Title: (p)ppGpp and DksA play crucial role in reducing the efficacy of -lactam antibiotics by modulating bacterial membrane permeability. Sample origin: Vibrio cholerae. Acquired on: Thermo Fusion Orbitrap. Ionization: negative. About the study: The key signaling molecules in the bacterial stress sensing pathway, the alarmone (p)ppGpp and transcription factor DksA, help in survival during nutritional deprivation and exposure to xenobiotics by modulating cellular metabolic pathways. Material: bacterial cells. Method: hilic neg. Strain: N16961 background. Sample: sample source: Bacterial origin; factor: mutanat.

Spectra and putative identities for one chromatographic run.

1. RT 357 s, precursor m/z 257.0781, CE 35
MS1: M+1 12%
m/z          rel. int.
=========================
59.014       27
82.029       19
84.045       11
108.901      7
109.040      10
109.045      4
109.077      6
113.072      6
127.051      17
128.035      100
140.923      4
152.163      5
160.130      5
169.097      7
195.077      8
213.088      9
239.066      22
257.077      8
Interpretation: Ion formula C10H13N2O6-; adduct and structure open. Class: Carboxylic acids and derivatives.
Peak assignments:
59.014: C2H3O2-
82.029: C4H4NO-
84.045: C4H6NO-
109.040: C5H5N2O-
109.077: C6H9N2-
113.072: C5H9N2O-
127.051: C5H7N2O2-
128.035: C5H6NO3-
169.097: C8H13N2O2-
195.077: C9H11N2O3-
213.088: C9H13N2O4-
239.066: C10H11N2O5-
257.077: C10H13N2O6- (precursor)

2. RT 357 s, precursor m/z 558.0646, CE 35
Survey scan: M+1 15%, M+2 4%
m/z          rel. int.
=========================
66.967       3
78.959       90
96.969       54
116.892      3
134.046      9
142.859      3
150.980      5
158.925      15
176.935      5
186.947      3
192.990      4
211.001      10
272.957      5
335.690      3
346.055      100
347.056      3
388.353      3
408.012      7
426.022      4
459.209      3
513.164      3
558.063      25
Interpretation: C15H23N5O14P2, seen as [M-H]-. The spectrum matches Adenosine 5'-diphosphoribose, Nc1ncnc2c1ncn2C1OC(COP(=O)(O)OP(=O)(O)OCC2OC(O)C(O)C2O)C(O)C1O (MSI level 2). Alternative with the same formula: Nc1ncnc2c1ncn2C1OC(COP(=O)(O)OP(=O)(O)OCC(O)C(O)C(O)C=O)C(O)C1O.
Peak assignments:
78.959: O3P-
96.969: H2O4P-
134.046: C5H4N5-
150.980: C3H4O5P-
192.990: C5H6O6P-
346.055: C10H13N5O7P-
558.063: C15H22N5O14P2- (precursor)

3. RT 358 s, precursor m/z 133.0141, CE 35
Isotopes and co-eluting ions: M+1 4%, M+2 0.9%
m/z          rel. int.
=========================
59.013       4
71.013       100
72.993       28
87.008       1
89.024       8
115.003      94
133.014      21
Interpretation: Ion formula C4H5O5-; adduct and structure open.
Peak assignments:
59.013: C2H3O2-
71.013: C3H3O2-
72.993: C2HO3-
89.024: C3H5O3-
115.003: C4H3O4-
133.014: C4H5O5- (precursor)

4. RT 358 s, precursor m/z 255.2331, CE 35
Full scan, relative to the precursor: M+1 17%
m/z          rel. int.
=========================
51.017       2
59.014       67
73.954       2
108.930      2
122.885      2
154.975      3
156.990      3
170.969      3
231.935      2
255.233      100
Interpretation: Likely formula C16H32O2 ([M-H]-, ion C16H31O2-).
Peak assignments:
59.014: C2H3O2-
255.233: C16H31O2- (precursor)

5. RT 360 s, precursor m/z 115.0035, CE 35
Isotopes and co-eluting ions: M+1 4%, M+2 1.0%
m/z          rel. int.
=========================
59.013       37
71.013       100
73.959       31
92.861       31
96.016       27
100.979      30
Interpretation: Ion formula C4H3O4-; adduct and structure open.
Peak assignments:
59.013: C2H3O2-
71.013: C3H3O2-
Ranked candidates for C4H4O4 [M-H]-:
Fumaric acid, O=C(O)C=CC(=O)O (0.14)
not listed (0.86)

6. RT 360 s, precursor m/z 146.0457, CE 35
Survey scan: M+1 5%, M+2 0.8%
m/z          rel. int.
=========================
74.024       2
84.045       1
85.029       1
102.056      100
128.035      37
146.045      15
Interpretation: Ion formula C5H8NO4-; adduct and structure open. Class: Carboxylic acids and derivatives.
Peak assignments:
102.056: C4H8NO2-
128.035: C5H6NO3-
146.045: C5H8NO4- (precursor)

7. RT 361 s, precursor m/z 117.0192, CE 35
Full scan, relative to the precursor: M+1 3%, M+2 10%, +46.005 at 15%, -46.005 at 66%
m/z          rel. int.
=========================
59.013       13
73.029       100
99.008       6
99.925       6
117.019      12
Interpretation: Ion formula C4H5O4-; adduct and structure open.
Peak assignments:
59.013: C2H3O2-
73.029: C3H5O2-
99.008: C4H3O3-
117.019: C4H5O4- (precursor)

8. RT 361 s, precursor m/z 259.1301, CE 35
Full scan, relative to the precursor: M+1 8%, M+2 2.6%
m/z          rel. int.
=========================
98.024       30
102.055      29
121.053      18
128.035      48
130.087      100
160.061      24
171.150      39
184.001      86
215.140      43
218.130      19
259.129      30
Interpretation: Likely formula C11H20N2O5 ([M-H]-, ion C11H19N2O5-).
Peak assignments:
98.024: C4H4NO2-
102.055: C4H8NO2-
121.053: C7H7NO-•
128.035: C5H6NO3-
130.087: C6H12NO2-
160.061: C6H10NO4-
171.150: C9H19N2O-
215.140: C10H19N2O3-
259.129: C11H19N2O5- (precursor)
Ranked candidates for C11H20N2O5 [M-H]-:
Isoleucylglutamate, CCC(C)C(N)C(=O)NC(CCC(=O)O)C(=O)O (0.06)
Leu-Glu, CC(C)CC(N)C(=O)NC(CCC(=O)O)C(=O)O (0.05)
not listed (0.89)

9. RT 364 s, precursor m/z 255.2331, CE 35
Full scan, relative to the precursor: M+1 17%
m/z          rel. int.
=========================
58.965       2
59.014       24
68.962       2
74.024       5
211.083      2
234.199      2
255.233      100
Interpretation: Ion formula C16H31O2-; adduct and structure open.
Peak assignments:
59.014: C2H3O2-
255.233: C16H31O2- (precursor)

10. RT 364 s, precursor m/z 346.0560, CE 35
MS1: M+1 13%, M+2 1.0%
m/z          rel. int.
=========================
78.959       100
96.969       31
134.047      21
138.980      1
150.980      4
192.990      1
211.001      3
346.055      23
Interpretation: adenosine 5'-monophosphate, C10H14N5O7P, [M-H]-, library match (level 2). SMILES Nc1ncnc2c1ncn2C1OC(COP(=O)(O)O)C(O)C1O Alternative with the same formula: 3'-AMP (Nc1ncnc2c1ncn2C1OC(CO)C(OP(=O)(O)O)C1O).
Peak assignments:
78.959: O3P-
96.969: H2O4P-
134.047: C5H4N5-
138.980: C2H4O5P-
150.980: C3H4O5P-
346.055: C10H13N5O7P- (precursor)

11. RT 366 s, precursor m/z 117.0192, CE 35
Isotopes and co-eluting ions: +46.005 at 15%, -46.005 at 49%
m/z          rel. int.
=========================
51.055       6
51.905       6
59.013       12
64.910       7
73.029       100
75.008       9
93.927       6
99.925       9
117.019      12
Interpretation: Ion formula C4H5O4-; adduct and structure open.
Peak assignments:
59.013: C2H3O2-
73.029: C3H5O2-
75.008: C2H3O3-
117.019: C4H5O4- (precursor)

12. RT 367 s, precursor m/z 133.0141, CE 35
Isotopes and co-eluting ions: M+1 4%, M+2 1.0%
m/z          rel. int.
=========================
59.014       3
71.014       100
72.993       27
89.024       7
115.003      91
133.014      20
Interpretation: Ion formula C4H5O5-; adduct and structure open. Class: Hydroxy acids and derivatives.
Peak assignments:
71.014: C3H3O2-
72.993: C2HO3-
89.024: C3H5O3-
115.003: C4H3O4-
133.014: C4H5O5- (precursor)

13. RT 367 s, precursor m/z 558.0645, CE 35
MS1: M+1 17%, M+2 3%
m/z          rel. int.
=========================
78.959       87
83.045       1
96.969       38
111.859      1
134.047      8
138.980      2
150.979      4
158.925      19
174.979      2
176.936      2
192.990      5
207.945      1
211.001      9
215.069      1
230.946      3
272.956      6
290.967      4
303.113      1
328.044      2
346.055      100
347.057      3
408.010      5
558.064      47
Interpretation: Putatively Adenosine 5'-diphosphoribose (C15H23N5O14P2, [M-H]-): OC1C(O)C(COP(=O)(O)OP(=O)(O)OCC2OC(O)C(O)C2O)OC1n1cnc2c(N)ncnc21 The spectrum does not separate it from Nc1ncnc2c1ncn2C1OC(COP(=O)(O)OP(=O)(O)OCC(O)C(O)C(O)C=O)C(O)C1O.
Peak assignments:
78.959: O3P-
96.969: H2O4P-
134.047: C5H4N5-
138.980: C2H4O5P-
150.979: C3H4O5P-
174.979: C5H4O5P-
192.990: C5H6O6P-
211.001: C5H8O7P-
230.946: C3H5O8P2-
272.956: C5H7O9P2-
328.044: C10H11N5O6P-
346.055: C10H13N5O7P-
408.010: C10H12N5O9P2-
558.064: C15H22N5O14P2- (precursor)

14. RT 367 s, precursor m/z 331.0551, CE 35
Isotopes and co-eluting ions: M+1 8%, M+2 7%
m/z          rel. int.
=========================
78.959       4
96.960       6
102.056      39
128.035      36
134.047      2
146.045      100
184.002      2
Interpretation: Tentative composition C8H16N2O10P-. This ion alone may not settle the call.
Peak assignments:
78.959: O3P-
102.056: C4H8NO2-
128.035: C5H6NO3-
146.045: C5H8NO4-

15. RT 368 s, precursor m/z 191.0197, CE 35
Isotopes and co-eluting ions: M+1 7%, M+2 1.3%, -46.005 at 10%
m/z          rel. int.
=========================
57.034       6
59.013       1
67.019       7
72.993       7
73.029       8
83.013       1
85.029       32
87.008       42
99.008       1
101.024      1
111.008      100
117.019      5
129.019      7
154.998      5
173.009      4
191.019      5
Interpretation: C6H8O7, seen as [M-H]-. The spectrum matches Citric acid, O=C(O)CC(O)(CC(=O)O)C(=O)O (MSI level 2).
Peak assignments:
57.034: C3H5O-
67.019: C4H3O-
85.029: C4H5O2-
87.008: C3H3O3-
101.024: C4H5O3-
111.008: C5H3O3-
129.019: C5H5O4-
173.009: C6H5O6-
191.019: C6H7O7- (precursor)

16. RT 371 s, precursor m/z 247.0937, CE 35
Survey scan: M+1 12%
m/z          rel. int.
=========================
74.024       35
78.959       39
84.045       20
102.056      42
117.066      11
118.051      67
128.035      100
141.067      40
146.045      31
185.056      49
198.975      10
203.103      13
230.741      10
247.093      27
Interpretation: Likely formula C9H16N2O6 ([M-H]-, ion C9H15N2O6-).
Peak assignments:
74.024: C2H4NO2-
84.045: C4H6NO-
102.056: C4H8NO2-
117.066: C4H9N2O2-
118.051: C4H8NO3-
128.035: C5H6NO3-
141.067: C6H9N2O2-
146.045: C5H8NO4-
185.056: C7H9N2O4-
203.103: C8H15N2O4-
247.093: C9H15N2O6- (precursor)
Ranked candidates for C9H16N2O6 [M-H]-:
Thr-Glu, CC(O)C(N)C(=O)NC(CCC(=O)O)C(=O)O (0.18)
CC(OC(=O)C(N)CCC(=O)O)C(N)C(=O)O (0.04)
not listed (0.78)

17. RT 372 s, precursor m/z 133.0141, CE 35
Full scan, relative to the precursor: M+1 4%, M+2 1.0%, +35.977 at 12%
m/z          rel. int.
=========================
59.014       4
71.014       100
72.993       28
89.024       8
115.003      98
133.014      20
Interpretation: Ion formula C4H5O5-; adduct and structure open. Class: Hydroxy acids and derivatives.
Peak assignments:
59.014: C2H3O2-
71.014: C3H3O2-
72.993: C2HO3-
89.024: C3H5O3-
115.003: C4H3O4-
133.014: C4H5O5- (precursor)

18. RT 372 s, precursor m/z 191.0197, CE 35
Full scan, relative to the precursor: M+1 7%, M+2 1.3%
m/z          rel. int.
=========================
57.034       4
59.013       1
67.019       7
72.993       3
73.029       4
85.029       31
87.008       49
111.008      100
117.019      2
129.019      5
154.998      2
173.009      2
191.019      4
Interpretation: Neutral formula C6H8O7 ([M-H]-); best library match Citric acid, SMILES O=C(O)CC(O)(CC(=O)O)C(=O)O.
Peak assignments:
57.034: C3H5O-
59.013: C2H3O2- acetate or sugar cross-ring ion
67.019: C4H3O-
85.029: C4H5O2-
87.008: C3H3O3-
111.008: C5H3O3-
129.019: C5H5O4-
191.019: C6H7O7- (precursor)

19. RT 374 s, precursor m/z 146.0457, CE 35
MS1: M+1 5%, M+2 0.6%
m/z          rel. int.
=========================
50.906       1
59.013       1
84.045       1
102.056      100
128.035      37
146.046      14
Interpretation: Ion formula C5H8NO4-; adduct and structure open.
Peak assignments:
102.056: C4H8NO2-
128.035: C5H6NO3-
146.046: C5H8NO4- (precursor)

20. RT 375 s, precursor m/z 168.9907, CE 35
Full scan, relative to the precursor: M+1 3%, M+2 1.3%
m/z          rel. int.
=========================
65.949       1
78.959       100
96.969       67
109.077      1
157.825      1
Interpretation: Ion formula C3H6O6P-; adduct and structure open.
Peak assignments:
78.959: O3P-
96.969: H2O4P-

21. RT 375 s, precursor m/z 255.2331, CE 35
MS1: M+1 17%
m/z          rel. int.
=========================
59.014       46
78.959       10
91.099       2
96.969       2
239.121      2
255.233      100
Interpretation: Likely formula C16H32O2 ([M-H]-, ion C16H31O2-).
Peak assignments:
59.014: C2H3O2-
255.233: C16H31O2- (precursor)
Ranked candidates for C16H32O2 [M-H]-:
Palmitic acid, CCCCCCCCCCCCCCCC(=O)O (0.45)
Tetradecyl acetate, CCCCCCCCCCCCCCOC(C)=O (0.05)
3,13-dimethyltetradecanoic acid, CC(C)CCCCCCCCCC(C)CC(=O)O (0.04)
not listed (0.46)

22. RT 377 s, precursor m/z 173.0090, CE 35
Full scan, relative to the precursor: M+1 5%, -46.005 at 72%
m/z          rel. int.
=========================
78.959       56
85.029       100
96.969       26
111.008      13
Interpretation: Ion formula C6H5O6-; adduct and structure open.
Peak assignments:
85.029: C4H5O2-
111.008: C5H3O3-
